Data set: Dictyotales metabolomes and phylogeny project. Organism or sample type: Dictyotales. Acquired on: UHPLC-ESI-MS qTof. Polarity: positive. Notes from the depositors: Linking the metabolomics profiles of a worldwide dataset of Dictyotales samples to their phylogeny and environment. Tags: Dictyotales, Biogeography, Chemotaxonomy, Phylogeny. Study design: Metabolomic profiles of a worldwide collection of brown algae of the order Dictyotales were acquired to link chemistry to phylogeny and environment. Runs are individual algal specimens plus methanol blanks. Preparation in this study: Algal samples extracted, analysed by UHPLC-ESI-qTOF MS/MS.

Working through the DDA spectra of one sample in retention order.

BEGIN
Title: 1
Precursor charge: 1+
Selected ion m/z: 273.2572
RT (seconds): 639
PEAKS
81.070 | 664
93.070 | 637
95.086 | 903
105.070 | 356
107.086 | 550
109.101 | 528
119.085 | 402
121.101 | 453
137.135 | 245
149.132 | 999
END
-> The ion is C20H33+. Confidence 0.99.
Peaks: 81.070 C6H9+; 93.070 C7H9+; 95.086 C7H11+; 105.070 C8H9+; 107.086 C8H11+; 109.101 C8H13+; 119.085 C9H11+; 121.101 C9H13+; 149.132 C11H17+

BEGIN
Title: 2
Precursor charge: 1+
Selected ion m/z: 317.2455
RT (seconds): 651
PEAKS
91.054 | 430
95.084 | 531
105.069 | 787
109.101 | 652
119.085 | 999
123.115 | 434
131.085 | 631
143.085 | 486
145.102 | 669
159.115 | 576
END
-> The ion is C21H33O2+. Confidence 1.00.
Peaks: 91.054 C7H7+; 105.069 C8H9+; 109.101 C8H13+; 119.085 C9H11+; 131.085 C10H11+; 143.085 C11H11+; 145.102 C11H13+

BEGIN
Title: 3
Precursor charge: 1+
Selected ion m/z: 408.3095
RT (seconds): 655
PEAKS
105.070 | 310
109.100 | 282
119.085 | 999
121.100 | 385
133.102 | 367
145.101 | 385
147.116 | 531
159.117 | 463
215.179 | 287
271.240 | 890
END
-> Likely formula C24H38O4 ([M+NH4]+, ion C24H42NO4+). Likely class: Prenol lipids. Confidence 0.98.
Peaks: 105.070 C8H9+; 109.100 C8H13+; 119.085 C9H11+; 121.100 C9H13+; 133.102 C10H13+; 145.101 C11H13+; 147.116 C11H15+; 159.117 C12H15+; 215.179 C16H23+

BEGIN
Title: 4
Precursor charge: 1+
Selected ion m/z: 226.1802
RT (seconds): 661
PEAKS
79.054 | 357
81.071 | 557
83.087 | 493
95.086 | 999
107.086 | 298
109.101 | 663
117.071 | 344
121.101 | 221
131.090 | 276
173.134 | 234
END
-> The ion is C13H24NO2+. Confidence 0.95.
Peaks: 79.054 C6H7+; 81.071 C6H9+; 95.086 C7H11+; 107.086 C8H11+; 109.101 C8H13+; 121.101 C9H13+

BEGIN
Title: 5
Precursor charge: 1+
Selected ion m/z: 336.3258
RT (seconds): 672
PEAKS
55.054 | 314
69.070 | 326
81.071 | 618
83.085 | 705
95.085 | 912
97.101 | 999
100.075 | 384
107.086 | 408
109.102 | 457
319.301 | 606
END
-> Likely formula C22H41NO ([M+H]+, ion C22H42NO+). Confidence 0.91.
Peaks: 55.054 C4H7+; 69.070 C5H9+; 83.085 C6H11+; 95.085 C7H11+; 97.101 C7H13+; 100.075 C5H10NO+; 107.086 C8H11+; 109.102 C8H13+
